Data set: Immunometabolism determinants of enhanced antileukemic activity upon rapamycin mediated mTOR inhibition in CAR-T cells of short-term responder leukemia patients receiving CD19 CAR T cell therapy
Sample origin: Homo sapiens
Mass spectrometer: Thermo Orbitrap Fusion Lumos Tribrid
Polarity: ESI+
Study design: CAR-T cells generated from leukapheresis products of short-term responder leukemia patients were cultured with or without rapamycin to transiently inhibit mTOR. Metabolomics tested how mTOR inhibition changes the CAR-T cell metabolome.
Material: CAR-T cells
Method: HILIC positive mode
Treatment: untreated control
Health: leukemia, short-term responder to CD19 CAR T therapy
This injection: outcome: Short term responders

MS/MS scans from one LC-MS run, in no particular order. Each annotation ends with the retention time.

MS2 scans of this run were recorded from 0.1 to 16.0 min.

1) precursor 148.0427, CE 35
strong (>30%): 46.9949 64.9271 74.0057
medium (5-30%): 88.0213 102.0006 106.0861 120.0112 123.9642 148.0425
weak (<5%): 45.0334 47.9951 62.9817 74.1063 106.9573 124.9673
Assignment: Ion C5H10NO2S+, likely [M+H]+ of C5H9NO2S; structure open. It comes off at 699 s.
Peak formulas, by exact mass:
  148.0425 = precursor
  120.0112 = C3H6NO2S+ (loss of C2H4)
  102.0006 = C3H4NOS+ (loss of C2H6O)
  88.0213 = C3H6NS+ (loss of C2H4O2)
  74.0057 = C2H4NS+ (loss of C3H6O2)
  46.9949 = CH3S+

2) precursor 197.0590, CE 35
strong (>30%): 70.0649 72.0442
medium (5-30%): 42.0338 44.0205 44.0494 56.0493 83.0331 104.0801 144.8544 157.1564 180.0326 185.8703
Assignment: Best ion formula, uncertain: C5H13N2O4S+. It comes off at 666 s.
Peak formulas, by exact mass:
  180.0326 = C5H10NO4S+ (loss of NH3)
  72.0442 = C3H6NO+
  70.0649 = C4H8N+
  56.0493 = C3H6N+
  44.0494 = C2H6N+
  42.0338 = C2H4N+

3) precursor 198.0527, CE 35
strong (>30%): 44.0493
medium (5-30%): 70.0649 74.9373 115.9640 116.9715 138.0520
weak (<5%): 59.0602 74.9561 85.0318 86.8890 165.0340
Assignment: The ion is C5H13NO5P+. This ion alone may not settle the call. It comes off at 722 s.
Peak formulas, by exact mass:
  70.0649 = C4H8N+
  44.0493 = C2H6N+

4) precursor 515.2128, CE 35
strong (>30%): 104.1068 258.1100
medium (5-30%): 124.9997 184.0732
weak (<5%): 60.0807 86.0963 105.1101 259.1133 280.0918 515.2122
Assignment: The ion is C16H41N2O12P2+. Likely class: Glycerophospholipids. It comes off at 710 s.
Peak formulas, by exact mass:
  515.2122 = precursor
  258.1100 = C8H21NO6P+
  184.0732 = C5H15NO4P+
  124.9997 = C2H6O4P+
  104.1068 = C5H14NO+
  86.0963 = C5H12N+

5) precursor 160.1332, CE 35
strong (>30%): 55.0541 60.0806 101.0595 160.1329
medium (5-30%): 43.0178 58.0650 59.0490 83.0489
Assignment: The ion is C8H18NO2+. It comes off at 694 s.
Peak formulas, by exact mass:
  160.1329 = precursor
  101.0595 = C5H9O2+ (loss of C3H9N)
  83.0489 = C5H7O+ (loss of C3H11NO)
  60.0806 = C3H10N+
  59.0490 = C3H7O+
  58.0650 = C3H8N+
  55.0541 = C4H7+
  43.0178 = C2H3O+

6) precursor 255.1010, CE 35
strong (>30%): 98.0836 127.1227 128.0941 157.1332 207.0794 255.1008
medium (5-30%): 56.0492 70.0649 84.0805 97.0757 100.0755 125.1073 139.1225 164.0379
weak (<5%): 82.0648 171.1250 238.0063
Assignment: Ion C8H19N2O5S+; neutral C8H18N2O5S, RDBE 1; structure open. It comes off at 717 s.
Peak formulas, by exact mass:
  255.1008 = precursor
  207.0794 = C7H15N2O3S+ (loss of CH4O2)
  164.0379 = C5H10NO3S+ (loss of C3H9NO2)
  157.1332 = C8H17N2O+ (loss of H2O4S)
  139.1225 = C8H15N2+
  127.1227 = C7H15N2+
  125.1073 = C7H13N2+
  100.0755 = C5H10NO+
  97.0757 = C5H9N2+
  84.0805 = C5H10N+
  82.0648 = C5H8N+
  70.0649 = C4H8N+
  56.0492 = C3H6N+

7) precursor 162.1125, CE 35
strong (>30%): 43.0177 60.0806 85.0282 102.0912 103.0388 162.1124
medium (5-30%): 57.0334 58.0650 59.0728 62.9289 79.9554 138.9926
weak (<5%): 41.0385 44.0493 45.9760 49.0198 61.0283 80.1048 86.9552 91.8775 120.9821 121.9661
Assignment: The ion is C7H16NO3+. It comes off at 679 s.
Peak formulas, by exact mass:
  162.1124 = precursor
  103.0388 = C4H7O3+ (loss of C3H9N)
  102.0912 = C5H12NO+ (loss of C2H4O2)
  85.0282 = C4H5O2+ (loss of C3H11NO)
  60.0806 = C3H10N+
  58.0650 = C3H8N+
  57.0334 = C3H5O+
  43.0177 = C2H3O+

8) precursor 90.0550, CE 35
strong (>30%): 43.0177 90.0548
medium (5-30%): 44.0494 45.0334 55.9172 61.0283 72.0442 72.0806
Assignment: [M+H]+ of C3H7NO2. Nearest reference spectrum beta-Alanine, O=C(O)CCN; the fit is partial, so an isomer is as likely. It comes off at 694 s.
Peak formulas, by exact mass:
  90.0548 = precursor
  72.0442 = C3H6NO+ (loss of H2O)
  61.0283 = C2H5O2+ (loss of CH3N)
  45.0334 = C2H5O+ (loss of CH3NO)
  44.0494 = C2H6N+ (loss of CH2O2)
  43.0177 = C2H3O+ (loss of CH5NO)

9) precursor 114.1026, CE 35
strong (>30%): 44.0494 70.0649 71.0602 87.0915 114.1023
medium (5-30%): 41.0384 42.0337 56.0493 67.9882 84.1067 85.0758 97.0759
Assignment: Ion C5H12N3+, likely [M+H]+ of C5H11N3; structure open. It comes off at 682 s.
Chance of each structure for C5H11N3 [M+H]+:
  piperazin-1-ylmethanimine, N=CN1CCNCC1, p=0.28
  6-methyl-1,2,3,6-tetrahydropyrazin-5-amine, CC1NCCN=C1N, p=0.05
  2-(4,5-dihydroimidazol-1-yl)ethanamine, NCCN1C=NCC1, p=0.05
  not listed, p=0.62
Peak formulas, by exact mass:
  114.1023 = precursor
  97.0759 = C5H9N2+ (loss of NH3)
  87.0915 = C4H11N2+ (loss of HCN)
  85.0758 = C4H9N2+ (loss of CH3N)
  71.0602 = C3H7N2+ (loss of C2H5N)
  70.0649 = C4H8N+ (loss of CH4N2)
  56.0493 = C3H6N+ (loss of C2H6N2)
  44.0494 = C2H6N+ (loss of C3H6N2)
  42.0337 = C2H4N+ (loss of C3H8N2)
  41.0384 = C3H5+ (loss of C2H7N3)

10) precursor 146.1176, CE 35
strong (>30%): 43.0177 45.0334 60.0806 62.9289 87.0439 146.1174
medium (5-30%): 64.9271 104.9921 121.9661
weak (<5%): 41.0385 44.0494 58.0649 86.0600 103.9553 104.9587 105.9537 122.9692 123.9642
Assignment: Ion C7H16NO2+, likely [M]+ of C7H16NO2; structure open. It comes off at 699 s.
Chance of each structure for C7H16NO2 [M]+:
  Acetylcholine, CC(=O)OCC[N+](C)(C)C, p=0.30
  1-acetyloxyethyl(trimethyl)azanium, CC(=O)OC(C)[N+](C)(C)C, p=0.12
  Deoxycarnitine, C[N+](C)(C)CCCC(=O)O, p=0.10
  2-formyloxypropyl(trimethyl)azanium, CC(C[N+](C)(C)C)OC=O, p=0.06
  not listed, p=0.42
Peak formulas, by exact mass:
  146.1174 = precursor
  87.0439 = C4H7O2+ (loss of C3H9N)
  60.0806 = C3H10N+ (loss of C4H6O2)
  45.0334 = C2H5O+
  43.0177 = C2H3O+

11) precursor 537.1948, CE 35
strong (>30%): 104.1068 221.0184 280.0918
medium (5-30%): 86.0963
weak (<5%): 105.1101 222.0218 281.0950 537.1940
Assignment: The ion is C16H40N2NaO12P2+. It comes off at 709 s.
Peak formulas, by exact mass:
  537.1940 = precursor
  280.0918 = C8H20NNaO6P+
  104.1068 = C5H14NO+
  86.0963 = C5H12N+

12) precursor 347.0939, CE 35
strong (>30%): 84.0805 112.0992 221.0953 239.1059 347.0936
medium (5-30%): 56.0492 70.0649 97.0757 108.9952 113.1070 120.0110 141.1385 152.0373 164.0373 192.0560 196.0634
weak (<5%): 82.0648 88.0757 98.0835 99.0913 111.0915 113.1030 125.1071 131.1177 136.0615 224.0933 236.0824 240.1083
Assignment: Ion C10H23N2O7S2+, likely [M+H]+ of C10H22N2O7S2; structure open. It comes off at 696 s.
Chance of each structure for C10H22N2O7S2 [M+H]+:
  O=S(=O)(O)CCOCCN1CCN(CCS(=O)(=O)O)CC1 (in silico), p=0.21
  O=S(=O)(O)CCOS(=O)(=O)CCN1CCN(CCO)CC1, p=0.05
  not listed, p=0.74
Peak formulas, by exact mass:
  347.0936 = precursor
  239.1059 = C8H19N2O4S+
  221.0953 = C8H17N2O3S+
  196.0634 = C6H14NO4S+
  164.0373 = C5H10NO3S+
  152.0373 = C4H10NO3S+
  141.1385 = C8H17N2+
  120.0110 = C3H6NO2S+
  113.1070 = C6H13N2+
  108.9952 = C2H5O3S+
  97.0757 = C5H9N2+
  84.0805 = C5H10N+
  70.0649 = C4H8N+
  56.0492 = C3H6N+
